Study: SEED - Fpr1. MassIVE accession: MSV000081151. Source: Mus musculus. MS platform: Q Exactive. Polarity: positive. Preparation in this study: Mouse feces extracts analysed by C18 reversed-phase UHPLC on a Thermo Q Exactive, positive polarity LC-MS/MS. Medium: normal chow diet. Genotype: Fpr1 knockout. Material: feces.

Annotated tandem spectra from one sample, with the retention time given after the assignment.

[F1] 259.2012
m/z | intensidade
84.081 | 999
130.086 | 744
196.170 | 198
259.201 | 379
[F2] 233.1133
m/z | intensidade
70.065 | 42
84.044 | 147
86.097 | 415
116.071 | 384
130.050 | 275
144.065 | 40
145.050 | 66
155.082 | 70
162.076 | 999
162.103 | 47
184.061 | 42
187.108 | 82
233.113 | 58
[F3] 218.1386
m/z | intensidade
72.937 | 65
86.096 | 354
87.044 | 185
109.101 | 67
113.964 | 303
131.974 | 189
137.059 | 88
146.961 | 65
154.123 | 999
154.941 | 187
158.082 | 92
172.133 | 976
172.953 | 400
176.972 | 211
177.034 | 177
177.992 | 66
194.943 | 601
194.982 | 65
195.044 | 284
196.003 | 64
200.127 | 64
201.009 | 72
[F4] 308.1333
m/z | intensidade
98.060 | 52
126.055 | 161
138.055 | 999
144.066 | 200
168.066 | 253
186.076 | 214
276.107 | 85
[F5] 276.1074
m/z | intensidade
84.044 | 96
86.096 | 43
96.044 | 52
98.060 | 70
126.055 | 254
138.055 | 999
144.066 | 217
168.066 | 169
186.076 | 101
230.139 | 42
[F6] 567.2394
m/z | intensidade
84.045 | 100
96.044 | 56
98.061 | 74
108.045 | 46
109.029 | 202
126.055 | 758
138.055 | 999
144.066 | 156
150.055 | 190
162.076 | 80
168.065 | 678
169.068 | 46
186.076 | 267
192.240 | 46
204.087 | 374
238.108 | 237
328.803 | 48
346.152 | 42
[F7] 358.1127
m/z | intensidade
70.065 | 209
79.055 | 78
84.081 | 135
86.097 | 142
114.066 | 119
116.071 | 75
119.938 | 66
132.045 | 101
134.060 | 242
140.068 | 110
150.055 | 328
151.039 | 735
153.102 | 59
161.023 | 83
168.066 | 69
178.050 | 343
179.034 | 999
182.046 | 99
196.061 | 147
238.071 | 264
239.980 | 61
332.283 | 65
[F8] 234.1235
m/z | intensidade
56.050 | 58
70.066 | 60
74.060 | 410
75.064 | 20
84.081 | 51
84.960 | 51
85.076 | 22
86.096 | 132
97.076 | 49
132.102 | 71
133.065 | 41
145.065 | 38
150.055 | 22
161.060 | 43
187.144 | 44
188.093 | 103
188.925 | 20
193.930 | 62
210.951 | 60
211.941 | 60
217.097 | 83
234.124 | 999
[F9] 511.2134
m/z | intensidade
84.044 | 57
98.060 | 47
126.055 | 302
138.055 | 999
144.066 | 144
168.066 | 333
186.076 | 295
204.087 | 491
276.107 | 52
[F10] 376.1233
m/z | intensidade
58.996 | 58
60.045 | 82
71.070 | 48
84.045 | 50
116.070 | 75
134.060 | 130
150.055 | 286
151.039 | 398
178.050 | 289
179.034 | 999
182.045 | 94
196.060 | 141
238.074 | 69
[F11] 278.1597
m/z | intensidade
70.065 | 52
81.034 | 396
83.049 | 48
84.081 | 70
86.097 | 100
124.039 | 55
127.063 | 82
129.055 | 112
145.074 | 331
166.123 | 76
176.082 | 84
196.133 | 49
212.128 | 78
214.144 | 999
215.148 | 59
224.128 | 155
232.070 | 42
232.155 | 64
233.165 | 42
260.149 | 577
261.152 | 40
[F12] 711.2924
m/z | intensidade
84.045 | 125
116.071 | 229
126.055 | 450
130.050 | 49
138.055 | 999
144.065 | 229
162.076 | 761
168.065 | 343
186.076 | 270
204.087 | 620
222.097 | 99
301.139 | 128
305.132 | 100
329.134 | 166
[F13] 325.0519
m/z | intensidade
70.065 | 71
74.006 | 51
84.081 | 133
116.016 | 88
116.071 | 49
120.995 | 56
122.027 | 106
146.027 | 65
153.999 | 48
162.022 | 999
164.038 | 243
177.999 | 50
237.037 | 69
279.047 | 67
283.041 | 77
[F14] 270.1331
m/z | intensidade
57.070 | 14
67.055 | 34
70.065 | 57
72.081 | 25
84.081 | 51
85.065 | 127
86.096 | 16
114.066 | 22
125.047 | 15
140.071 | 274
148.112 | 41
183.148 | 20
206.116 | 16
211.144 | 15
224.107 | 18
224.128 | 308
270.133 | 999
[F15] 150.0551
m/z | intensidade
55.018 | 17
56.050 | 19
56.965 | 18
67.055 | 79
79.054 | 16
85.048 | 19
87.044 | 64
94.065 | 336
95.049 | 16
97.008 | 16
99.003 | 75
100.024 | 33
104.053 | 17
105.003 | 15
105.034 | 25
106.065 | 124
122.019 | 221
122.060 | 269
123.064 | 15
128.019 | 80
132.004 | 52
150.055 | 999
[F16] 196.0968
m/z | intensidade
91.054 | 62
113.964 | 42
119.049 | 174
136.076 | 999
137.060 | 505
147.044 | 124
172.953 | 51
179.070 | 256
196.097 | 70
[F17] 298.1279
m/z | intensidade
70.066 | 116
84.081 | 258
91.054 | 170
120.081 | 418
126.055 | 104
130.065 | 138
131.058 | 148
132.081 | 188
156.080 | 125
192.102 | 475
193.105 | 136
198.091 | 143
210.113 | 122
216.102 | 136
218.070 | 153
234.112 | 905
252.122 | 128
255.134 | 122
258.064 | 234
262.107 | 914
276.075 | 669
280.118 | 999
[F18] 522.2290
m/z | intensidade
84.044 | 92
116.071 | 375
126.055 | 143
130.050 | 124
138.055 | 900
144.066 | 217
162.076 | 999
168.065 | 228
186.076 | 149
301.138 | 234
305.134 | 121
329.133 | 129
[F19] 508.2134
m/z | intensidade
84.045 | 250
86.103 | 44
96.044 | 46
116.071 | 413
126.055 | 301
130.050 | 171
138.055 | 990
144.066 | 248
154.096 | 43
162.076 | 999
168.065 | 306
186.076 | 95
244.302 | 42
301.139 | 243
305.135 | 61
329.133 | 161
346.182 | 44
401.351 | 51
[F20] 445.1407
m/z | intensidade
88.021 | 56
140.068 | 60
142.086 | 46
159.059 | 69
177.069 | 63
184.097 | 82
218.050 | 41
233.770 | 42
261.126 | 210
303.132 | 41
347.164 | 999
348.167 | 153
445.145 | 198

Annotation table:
F1 (259.2012): C13H27N2O3+; most likely C13H26N2O3 as [M+H]+. No structure assigned. Likely class: Carboxylic acids and derivatives. Retention 0.8 min.
Assigned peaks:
84.081 C5H10N+
130.086 C6H12NO2+
196.170 C12H22NO+ (loss of CH5NO2)
259.201 C13H27N2O3+ precursor
F2 (233.1133): C9H17N2O5+; most likely C9H16N2O5 as [M+H]+. No structure assigned. Likely class: Carboxylic acids and derivatives. Retention 0.4 min.
Assigned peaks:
70.065 C4H8N+
84.044 C4H6NO+
86.097 C5H12N+
116.071 C5H10NO2+
130.050 C5H8NO3+
144.065 C6H10NO3+ (loss of C3H7NO2)
145.050 C6H9O4+ (loss of C3H8N2O)
155.082 C7H11N2O2+ (loss of C2H6O3)
162.076 C6H12NO4+ (loss of C3H5NO)
184.061 C8H10NO4+ (loss of CH7NO)
187.108 C8H15N2O3+ (loss of CH2O2)
233.113 C9H17N2O5+ precursor
F3 (218.1386): The ion is C10H20NO4+. Likely class: Carboxylic acids and derivatives. Retention 1.0 min.
Assigned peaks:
86.096 C5H12N+
87.044 C4H7O2+
109.101 C8H13+
137.059 C8H9O2+ (loss of C2H11NO2)
154.123 C9H16NO+ (loss of CH2O2 + H2O)
158.082 C7H12NO3+ (loss of C3H8O)
172.133 C9H18NO2+ (loss of CH2O2)
200.127 C10H18NO3+ (loss of H2O)
F4 (308.1333): C12H22NO8+; most likely C12H21NO8 as [M+H]+. No structure assigned. Likely class: Organooxygen compounds. Retention 0.4 min.
Assigned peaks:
98.060 C5H8NO+
126.055 C6H8NO2+
138.055 C7H8NO2+
144.066 C6H10NO3+
168.066 C8H10NO3+
186.076 C8H12NO4+
276.107 C11H18NO7+ (loss of CH4O)
Candidates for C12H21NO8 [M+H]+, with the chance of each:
COC1OC(CO)C(O)C(OC(C)C(=O)O)C1NC(C)=O: 47%
none of these: 53%
F5 (276.1074): The ion is C11H18NO7+. Likely class: Organooxygen compounds. Retention 0.4 min.
Assigned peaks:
84.044 C4H6NO+
86.096 C5H12N+
96.044 C5H6NO+
98.060 C5H8NO+
126.055 C6H8NO2+
138.055 C7H8NO2+
144.066 C6H10NO3+
168.066 C8H10NO3+
186.076 C8H12NO4+ (loss of C3H6O3)
F6 (567.2394): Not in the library, but it fragments like (NAG)(DAM)-None (CC(=O)NC1C(OC2C(COC(C)=O)OC(O)C(NC(C)=O)C2OC(C)C(=O)O)OC(CO)C(O)C1O) offset by +28.0313 = +C2H4. That gives C23H38N2O14 ([M+H]+). Treat the relationship as a lead only. Retention 1.5 min.
Assigned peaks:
126.055 C6H8NO2+
138.055 C7H8NO2+
144.066 C6H10NO3+
150.055 C8H8NO2+
168.065 C8H10NO3+
186.076 C8H12NO4+
204.087 C8H14NO5+
238.108 C12H16NO4+
F7 (358.1127): The ion is C15H20NO9+. Likely class: Carboxylic acids and derivatives. Retention 0.9 min.
Assigned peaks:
70.065 C4H8N+
79.055 C6H7+
84.081 C5H10N+
86.097 C5H12N+
116.071 C5H10NO2+
132.045 C8H6NO+
134.060 C8H8NO+
150.055 C8H8NO2+
151.039 C8H7O3+
161.023 C9H5O3+
168.066 C8H10NO3+
178.050 C9H8NO3+
179.034 C9H7O4+
182.046 C8H8NO4+
196.061 C9H10NO4+
238.071 C11H12NO5+
F8 (234.1235): Ion formula probably C12H16N3O2+. Retention 0.6 min.
Assigned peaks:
56.050 C3H6N+
70.066 C4H8N+
74.060 C3H8NO+
84.081 C5H10N+
85.076 C4H9N2+
86.096 C5H12N+
97.076 C5H9N2+
133.065 C9H9O+
145.065 C10H9O+ (loss of C2H7N3O)
150.055 C8H8NO2+ (loss of C4H8N2)
161.060 C10H9O2+ (loss of C2H7N3)
217.097 C12H13N2O2+ (loss of NH3)
234.124 C12H16N3O2+ precursor
F9 (511.2134): The ion is C20H35N2O13+. Likely class: Organooxygen compounds. Retention 0.4 min.
Assigned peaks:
84.044 C4H6NO+
98.060 C5H8NO+
126.055 C6H8NO2+
138.055 C7H8NO2+
144.066 C6H10NO3+
168.066 C8H10NO3+
186.076 C8H12NO4+
204.087 C8H14NO5+
276.107 C11H18NO7+
F10 (376.1233): C15H22NO10+; most likely C15H21NO10 as [M+H]+. No structure assigned. Retention 0.9 min.
Assigned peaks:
60.045 C2H6NO+
84.045 C4H6NO+
134.060 C8H8NO+
150.055 C8H8NO2+
151.039 C8H7O3+
178.050 C9H8NO3+
179.034 C9H7O4+
182.045 C8H8NO4+
196.060 C9H10NO4+
F11 (278.1597): C12H24NO6+; most likely C12H23NO6 as [M+H]+. No structure assigned. Likely class: Carboxylic acids and derivatives. Retention 0.4 min.
Assigned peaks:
70.065 C4H8N+
81.034 C5H5O+
83.049 C5H7O+
84.081 C5H10N+
86.097 C5H12N+
124.039 C6H6NO2+
129.055 C6H9O3+
166.123 C10H16NO+
196.133 C11H18NO2+ (loss of CH6O4)
212.128 C11H18NO3+ (loss of CH6O3)
214.144 C11H20NO3+ (loss of CH2O2 + H2O)
224.128 C12H18NO3+ (loss of 3 H2O)
232.155 C11H22NO4+ (loss of CH2O2)
260.149 C12H22NO5+ (loss of H2O)
F12 (711.2924): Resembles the [M+H]+ spectrum of (NAG)(NAM)-Ae (CC(=O)NC1C(OC2C(CO)OC(O)C(NC(C)=O)C2OC(C)C(=O)NC(C)C(=O)NC(CCC(=O)O)C(=O)O)OC(CO)C(O)C1O, m/z 697.2774); the precursor differs by +CH2. So [M+H]+ of C28H46N4O17. Most simply one more CH2 (methylated form or homolog), position undetermined. The formula is firmer than the structure. Retention 1.7 min.
Assigned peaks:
84.045 C4H6NO+
116.071 C5H10NO2+
126.055 C6H8NO2+
130.050 C5H8NO3+
138.055 C7H8NO2+
144.065 C6H10NO3+
162.076 C6H12NO4+
168.065 C8H10NO3+
186.076 C8H12NO4+
204.087 C8H14NO5+
301.139 C13H21N2O6+
305.132 C24H17+
F13 (325.0519): [M+H]+, C10H16N2O6S2, O=C(C)NC(CSSCC(NC(C)=O)C(=O)O)C(=O)O, N,N'-Diacetyl-L-cystine [level 2]. Compound class: Organic acids and derivatives > Carboxylic acids and derivatives. Retention 0.6 min.
Assigned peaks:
74.006 C2H4NS+
116.016 C4H6NOS+
120.995 C3H5O3S+
122.027 C3H8NO2S+
146.027 C5H8NO2S+
153.999 C3H8NO2S2+
162.022 C5H8NO3S+ (*SCC(NC(C)=O)C(=O)O)
164.038 C5H10NO3S+ (*SCC(NC(C)=O)C(=O)O)
177.999 C5H8NO2S2+
237.037 C7H13N2O3S2+ (loss of C3H4O3)
279.047 C9H15N2O4S2+ (loss of CH2O2)
283.041 C8H15N2O5S2+ (loss of C2H2O)
F14 (270.1331): C13H20NO5+; most likely C13H19NO5 as [M+H]+. No structure assigned. Retention 0.7 min.
Assigned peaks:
57.070 C4H9+
67.055 C5H7+
70.065 C4H8N+
72.081 C4H10N+
84.081 C5H10N+
85.065 C5H9O+
86.096 C5H12N+
140.071 C7H10NO2+
148.112 C10H14N+
224.128 C12H18NO3+ (loss of CH2O2)
270.133 C13H20NO5+ precursor
F15 (150.0551): The ion is C8H8NO2+. Retention 0.4 min.
Assigned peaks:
55.018 C3H3O+ (loss of C5H5NO)
67.055 C5H7+ (loss of C3HNO2)
79.054 C6H7+ (loss of C2HNO2)
94.065 C6H8N+ (loss of C2O2)
95.049 C6H7O+ (loss of C2HNO)
105.034 C7H5O+ (loss of CH3NO)
106.065 C7H8N+ (loss of CO2)
122.060 C7H8NO+ (loss of CO)
150.055 C8H8NO2+ precursor
Candidates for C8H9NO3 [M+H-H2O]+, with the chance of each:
Pyridoxal, Cc1ncc(CO)c(C=O)c1O: 42%
none of these: 58%
F16 (196.0968): C10H13NO3, seen as [M+H]+. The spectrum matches Tyrosine methyl ester, COC(=O)C(N)Cc1ccc(O)cc1 (MSI level 2). Retention 0.6 min.
Assigned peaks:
91.054 C7H7+ benzyl/tropylium
119.049 C8H7O+ (loss of C2H7NO2)
136.076 C8H10NO+ tyrosine immonium
137.060 C8H9O2+ (loss of C2H5NO)
147.044 C9H7O2+ (loss of CH7NO)
179.070 C10H11O3+ (loss of NH3)
196.097 C10H14NO3+ precursor
F17 (298.1279): C14H20NO6+; most likely C14H19NO6 as [M+H]+. No structure assigned. Likely class: Carboxylic acids and derivatives. Retention 0.5 min.
Assigned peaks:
70.066 C4H8N+
84.081 C5H10N+
91.054 C7H7+
120.081 C8H10N+
126.055 C6H8NO2+
130.065 C9H8N+
132.081 C9H10N+
156.080 C11H10N+
192.102 C11H14NO2+
198.091 C13H12NO+
210.113 C11H16NO3+ (loss of C3H4O3)
216.102 C13H14NO2+ (loss of CH6O4)
234.112 C13H16NO3+ (loss of CH2O2 + H2O)
252.122 C13H18NO4+ (loss of CH2O2)
262.107 C14H16NO4+ (loss of 2 H2O)
280.118 C14H18NO5+ (loss of H2O)
Candidates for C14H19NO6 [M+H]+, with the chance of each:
O=C(O)C(Cc1ccccc1)NCC1(O)OCC(O)C1O: 24%
O=C(O)C(Cc1ccccc1)NCC(=O)C(O)C(O)CO: 19%
none of these: 57%
F18 (522.2290): C21H36N3O12+; most likely C21H35N3O12 as [M+H]+. No structure assigned. Retention 1.5 min.
Assigned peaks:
84.044 C4H6NO+
116.071 C5H10NO2+
126.055 C6H8NO2+
130.050 C5H8NO3+
138.055 C7H8NO2+
144.066 C6H10NO3+
162.076 C6H12NO4+
168.065 C8H10NO3+
186.076 C8H12NO4+
301.138 C13H21N2O6+
305.134 C12H21N2O7+
329.133 C14H21N2O7+
Candidates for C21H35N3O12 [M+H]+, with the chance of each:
COC(=O)CCC(NC(=O)C(C)NC(=O)C(C)OC1C(O)C(CO)OC(OC)C1NC(C)=O)C(=O)O (in silico): 14%
CCOC(=O)C(CCC(=O)O)NC(=O)C(C)NC(=O)C(C)OC1C(O)C(CO)OC(O)C1NC(C)=O: 13%
COC(=O)CCC(NC(=O)C(C)NC(=O)C(C)OC1C(O)C(CO)OC(O)C1NC(C)=O)C(=O)OC: 7%
none of these: 66%
F19 (508.2134): C20H34N3O12+; most likely C20H33N3O12 as [M+H]+. No structure assigned. Likely class: Saccharolipids. Retention 1.0 min.
Assigned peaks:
84.045 C4H6NO+
96.044 C5H6NO+
116.071 C5H10NO2+
126.055 C6H8NO2+
130.050 C5H8NO3+
138.055 C7H8NO2+
144.066 C6H10NO3+
162.076 C6H12NO4+
168.065 C8H10NO3+
186.076 C8H12NO4+
301.139 C13H21N2O6+
305.135 C12H21N2O7+
329.133 C14H21N2O7+
346.182 C11H28N3O9+
Candidates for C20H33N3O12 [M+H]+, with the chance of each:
COC(=O)CCC(NC(=O)C(C)NC(=O)C(C)OC1C(O)C(CO)OC(O)C1NC(C)=O)C(=O)O (in silico): 19%
COC(=O)C(CCC(=O)O)NC(=O)C(C)NC(=O)C(C)OC1C(O)C(CO)OC(O)C1NC(C)=O: 13%
none of these: 68%
F20 (445.1407): C15H30N2O9PS+; most likely C15H29N2O9PS as [M+H]+. No structure assigned. Likely class: Carboxylic acids and derivatives. Retention 1.2 min.
Assigned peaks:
88.021 C3H6NS+
142.086 C7H12NO2+
159.059 C6H11N2OS+
184.097 C9H14NO3+
303.132 C9H24N2O7P+
347.164 C15H27N2O5S+ (loss of H3PO4)
445.145 C15H30N2O9PS+ precursor
Candidates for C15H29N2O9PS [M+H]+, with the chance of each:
CC(O)CC(=O)SCCNC(=O)CCNC(=O)C(O)C(C)(C)COP(=O)(O)O (in silico): 17%
none of these: 83%
